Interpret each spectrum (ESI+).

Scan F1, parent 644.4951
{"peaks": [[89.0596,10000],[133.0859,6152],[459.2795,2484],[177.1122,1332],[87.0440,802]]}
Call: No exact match. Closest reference: Polidocanol, CCCCCCCCCCCCOCCOCCOCCOCCOCCOCCOCCOCCOCCO ([M+NH4]+ 600.4681), shifted by +44.0262 (+C2H4O). 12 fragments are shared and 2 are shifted. So [M+NH4]+ of C32H66O11. The scaffold is a hypothesis. tR 802 s.
Peak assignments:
459.2795 = C20H43O11+
177.1122 = C8H17O4+
89.0596 = C4H9O2+
87.0440 = C4H7O2+

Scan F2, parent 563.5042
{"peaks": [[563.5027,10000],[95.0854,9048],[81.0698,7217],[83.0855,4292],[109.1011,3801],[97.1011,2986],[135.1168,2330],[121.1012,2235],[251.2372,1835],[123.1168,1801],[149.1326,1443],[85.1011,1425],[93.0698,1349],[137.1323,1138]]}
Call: Ion formula C36H67O4+; adduct and structure open. Likely class: Glycerolipids. tR 803 s.
Peak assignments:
563.5027 = C36H67O4+ (precursor)
251.2372 = C17H31O+
149.1326 = C11H17+
137.1323 = C10H17+
135.1168 = C10H15+
123.1168 = C9H15+
121.1012 = C9H13+
109.1011 = C8H13+
97.1011 = C7H13+
95.0854 = C7H11+
93.0698 = C7H9+
85.1011 = C6H13+
83.0855 = C6H11+
81.0698 = C6H9+

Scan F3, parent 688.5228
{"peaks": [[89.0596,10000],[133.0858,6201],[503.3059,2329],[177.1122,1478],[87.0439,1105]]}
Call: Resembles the [M+NH4]+ spectrum of Polidocanol (CCCCCCCCCCCCOCCOCCOCCOCCOCCOCCOCCOCCOCCO, m/z 600.4681); the precursor differs by +C4H8O2. 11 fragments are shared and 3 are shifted. Formula C34H70O12, [M+NH4]+. The scaffold is a hypothesis. tR 804 s.
Peak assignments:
503.3059 = C22H47O12+
177.1122 = C8H17O4+
89.0596 = C4H9O2+
87.0439 = C4H7O2+

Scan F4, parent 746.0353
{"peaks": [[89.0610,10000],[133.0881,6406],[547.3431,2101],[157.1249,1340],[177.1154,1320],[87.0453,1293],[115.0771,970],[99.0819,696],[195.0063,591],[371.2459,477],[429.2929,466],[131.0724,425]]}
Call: Unassigned. tR 805 s.

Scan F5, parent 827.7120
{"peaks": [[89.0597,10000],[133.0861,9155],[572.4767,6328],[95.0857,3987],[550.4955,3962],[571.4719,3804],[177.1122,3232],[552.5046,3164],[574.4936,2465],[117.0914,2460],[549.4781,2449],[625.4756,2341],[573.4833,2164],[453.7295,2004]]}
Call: Ion formula probably C51H96NaO6+. tR 806 s.
Peak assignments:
573.4833 = C35H66NaO4+
571.4719 = C35H64NaO4+
117.0914 = C6H13O2+
95.0857 = C7H11+

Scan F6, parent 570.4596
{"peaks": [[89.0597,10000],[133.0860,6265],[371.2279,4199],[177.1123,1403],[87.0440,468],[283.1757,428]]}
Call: Likely formula C29H60O9 ([M+NH4]+, ion C29H64NO9+). tR 806 s.
Peak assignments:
371.2279 = C16H35O9+
283.1757 = C12H27O7+
177.1123 = C8H17O4+
89.0597 = C4H9O2+
87.0440 = C4H7O2+
Ranked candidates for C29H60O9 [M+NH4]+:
CCCCCCCCCCCC(C)OCCOCCOCCOCCOCCOCCOCCOCCO 0.26
CCCCCCCCCCCCCOCCOCCOCCOCCOCCOCCOCCOCCO 0.14
CCCCCCCCCCC(CC)OCCOCCOCCOCCOCCOCCOCCOCCO (in silico) 0.04
CCCCCCC(CCCCCC)OCCOCCOCCOCCOCCOCCOCCOCCO (in silico) 0.03
none of these 0.53

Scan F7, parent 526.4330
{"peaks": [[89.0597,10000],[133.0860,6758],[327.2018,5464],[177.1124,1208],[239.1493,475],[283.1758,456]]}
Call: Likely formula C27H56O8 ([M+NH4]+, ion C27H60NO8+). Likely class: Organooxygen compounds. tR 806 s.
Peak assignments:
327.2018 = C14H31O8+
283.1758 = C12H27O7+
239.1493 = C10H23O6+
Ranked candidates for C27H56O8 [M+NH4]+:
CCCCCCCCCCCCCOCCOCCOCCOCCOCCOCCOCCO 0.19
CCCCCCCCCCCC(C)OCCOCCOCCOCCOCCOCCOCCO (in silico) 0.10
none of these 0.71

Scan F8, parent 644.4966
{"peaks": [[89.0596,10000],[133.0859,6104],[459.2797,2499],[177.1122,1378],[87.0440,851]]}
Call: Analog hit: Polidocanol | CCCCCCCCCCCCOCCOCCOCCOCCOCCOCCOCCOCCOCCO | [M+NH4]+ | delta +44.0262 | +C2H4O. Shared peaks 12, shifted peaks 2. Formula C32H66O11, [M+NH4]+. The link is tentative. tR 806 s.
Peak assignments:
459.2797 = C20H43O11+
177.1122 = C8H17O4+
89.0596 = C4H9O2+
87.0440 = C4H7O2+

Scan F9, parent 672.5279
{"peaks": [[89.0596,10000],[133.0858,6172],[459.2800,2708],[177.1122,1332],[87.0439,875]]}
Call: Likely formula C34H70O11 ([M+NH4]+, ion C34H74NO11+). tR 806 s.
Peak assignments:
459.2800 = C20H43O11+
177.1122 = C8H17O4+
89.0596 = C4H9O2+
87.0439 = C4H7O2+
Ranked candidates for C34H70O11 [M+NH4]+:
CCCCCCCCCCCCCCOCCOCCOCCOCCOCCOCCOCCOCCOCCOCCO 0.28
CCCCCCCCCCCCC(C)OCCOCCOCCOCCOCCOCCOCCOCCOCCOCCO (in silico) 0.05
none of these 0.67

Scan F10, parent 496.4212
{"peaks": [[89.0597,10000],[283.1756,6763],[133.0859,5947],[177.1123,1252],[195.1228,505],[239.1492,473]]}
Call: Likely formula C26H54O7 ([M+NH4]+, ion C26H58NO7+). tR 807 s.
Peak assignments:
283.1756 = C12H27O7+
239.1492 = C10H23O6+
195.1228 = C8H19O5+
Ranked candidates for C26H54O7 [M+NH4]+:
3,6,9,12,15,18-Hexaoxadotriacontan-1-ol, CCCCCCCCCCCCCCOCCOCCOCCOCCOCCOCCO 0.30
CCCCCCCCCCCCC(C)OCCOCCOCCOCCOCCOCCO (in silico) 0.07
none of these 0.63

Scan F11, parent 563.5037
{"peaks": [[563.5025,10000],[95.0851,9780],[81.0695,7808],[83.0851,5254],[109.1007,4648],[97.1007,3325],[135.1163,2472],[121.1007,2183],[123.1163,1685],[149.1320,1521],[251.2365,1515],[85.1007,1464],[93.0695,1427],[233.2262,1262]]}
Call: Likely formula C36H68O5 ([M+H-H2O]+, ion C36H67O4+). Likely class: Glycerolipids. tR 808 s.
Peak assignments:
563.5025 = C36H67O4+ (precursor)
251.2365 = C17H31O+
233.2262 = C17H29+
149.1320 = C11H17+
135.1163 = C10H15+
123.1163 = C9H15+
121.1007 = C9H13+
109.1007 = C8H13+
97.1007 = C7H13+
95.0851 = C7H11+
93.0695 = C7H9+
85.1007 = C6H13+
83.0851 = C6H11+
81.0695 = C6H9+

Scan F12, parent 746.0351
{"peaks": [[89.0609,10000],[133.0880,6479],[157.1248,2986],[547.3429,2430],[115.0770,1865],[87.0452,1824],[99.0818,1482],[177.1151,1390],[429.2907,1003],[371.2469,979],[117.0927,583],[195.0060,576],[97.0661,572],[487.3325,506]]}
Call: Unassigned. tR 809 s.

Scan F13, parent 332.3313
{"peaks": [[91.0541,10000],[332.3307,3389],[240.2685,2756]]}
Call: [M]+ of C23H42N: Benzyl-dimethyl-tetradecylammonium, CCCCCCCCCCCCCC[N+](C)(C)Cc1ccccc1, or an isomer much like it. Likely class: Benzene and substituted derivatives. tR 809 s.
Peak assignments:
332.3307 = C23H42N+ (precursor)
240.2685 = C16H34N+ (loss of C7H8)
91.0541 = C7H7+
Ranked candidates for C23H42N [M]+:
Benzyl-dimethyl-tetradecylammonium, CCCCCCCCCCCCCC[N+](C)(C)Cc1ccccc1 0.97
none of these 0.03

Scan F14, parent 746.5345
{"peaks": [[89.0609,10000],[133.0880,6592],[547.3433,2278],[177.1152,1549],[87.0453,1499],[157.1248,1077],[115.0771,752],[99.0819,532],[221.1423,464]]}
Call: No annotation. tR 809 s.

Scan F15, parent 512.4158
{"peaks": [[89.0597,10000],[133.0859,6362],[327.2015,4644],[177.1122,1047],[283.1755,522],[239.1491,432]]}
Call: Likely formula C26H54O8 ([M+NH4]+, ion C26H58NO8+). tR 810 s.
Peak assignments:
327.2015 = C14H31O8+
283.1755 = C12H27O7+
239.1491 = C10H23O6+
177.1122 = C8H17O4+
89.0597 = C4H9O2+
Ranked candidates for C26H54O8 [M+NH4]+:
Dodecylheptaglycol, CCCCCCCCCCCCOCCOCCOCCOCCOCCOCCOCCO 0.30
CCCCCCCCCCC(C)OCCOCCOCCOCCOCCOCCOCCO (in silico) 0.05
none of these 0.65

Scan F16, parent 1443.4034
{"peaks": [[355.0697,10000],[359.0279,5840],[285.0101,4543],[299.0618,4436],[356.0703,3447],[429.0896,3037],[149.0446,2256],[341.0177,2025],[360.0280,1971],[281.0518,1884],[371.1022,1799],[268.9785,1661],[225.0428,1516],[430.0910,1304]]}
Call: Unknown. tR 810 s.

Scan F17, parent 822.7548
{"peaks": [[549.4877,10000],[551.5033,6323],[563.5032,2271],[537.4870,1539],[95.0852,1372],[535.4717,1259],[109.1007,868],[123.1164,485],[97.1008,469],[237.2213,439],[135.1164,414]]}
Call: triacylglycerol; TG 48:1; C51H96O6; [M+NH4]+. Only the total of carbons and double bonds is known. tR 810 s.
Peak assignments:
563.5032 = C36H67O4+
551.5033 = C35H67O4+
549.4877 = C35H65O4+
537.4870 = C34H65O4+
535.4717 = C34H63O4+
237.2213 = C16H29O+
135.1164 = C10H15+
123.1164 = C9H15+
109.1007 = C8H13+
97.1008 = C7H13+
95.0852 = C7H11+

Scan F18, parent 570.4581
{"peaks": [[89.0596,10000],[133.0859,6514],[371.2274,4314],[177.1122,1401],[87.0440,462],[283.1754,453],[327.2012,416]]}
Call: Likely formula C29H60O9 ([M+NH4]+, ion C29H64NO9+). tR 811 s.
Peak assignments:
371.2274 = C16H35O9+
327.2012 = C14H31O8+
283.1754 = C12H27O7+
177.1122 = C8H17O4+
89.0596 = C4H9O2+
87.0440 = C4H7O2+
Ranked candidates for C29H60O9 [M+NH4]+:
CCCCCCCCCCCC(C)OCCOCCOCCOCCOCCOCCOCCOCCO 0.26
CCCCCCCCCCCCCOCCOCCOCCOCCOCCOCCOCCOCCO 0.14
CCCCCCCCCCC(CC)OCCOCCOCCOCCOCCOCCOCCOCCO (in silico) 0.04
CCCCCCC(CCCCCC)OCCOCCOCCOCCOCCOCCOCCOCCO (in silico) 0.03
none of these 0.53

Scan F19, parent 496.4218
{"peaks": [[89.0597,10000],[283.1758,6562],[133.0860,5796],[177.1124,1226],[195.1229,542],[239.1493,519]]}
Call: Likely formula C26H54O7 ([M+NH4]+, ion C26H58NO7+). tR 812 s.
Peak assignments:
283.1758 = C12H27O7+
239.1493 = C10H23O6+
195.1229 = C8H19O5+
Ranked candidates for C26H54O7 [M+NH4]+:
3,6,9,12,15,18-Hexaoxadotriacontan-1-ol, CCCCCCCCCCCCCCOCCOCCOCCOCCOCCOCCO 0.30
CCCCCCCCCCCCC(C)OCCOCCOCCOCCOCCOCCO (in silico) 0.07
none of these 0.63

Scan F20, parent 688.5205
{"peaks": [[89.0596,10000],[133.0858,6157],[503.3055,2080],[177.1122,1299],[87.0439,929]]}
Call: Level 3: related to the [M+NH4]+ ion of Polidocanol, CCCCCCCCCCCCOCCOCCOCCOCCOCCOCCOCCOCCOCCO, with +C4H8O2 (+88.0524 Da). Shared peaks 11, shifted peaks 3. That gives C34H70O12 ([M+NH4]+). Treat the relationship as a lead only. tR 812 s.
Peak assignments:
503.3055 = C22H47O12+
177.1122 = C8H17O4+
89.0596 = C4H9O2+
87.0439 = C4H7O2+

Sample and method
Organism: Burkholderia
Instrument: Orbitrap ID-X
Extract: XAD resin
Method: Orbitrap ID-X LC-MS/MS
Dataset: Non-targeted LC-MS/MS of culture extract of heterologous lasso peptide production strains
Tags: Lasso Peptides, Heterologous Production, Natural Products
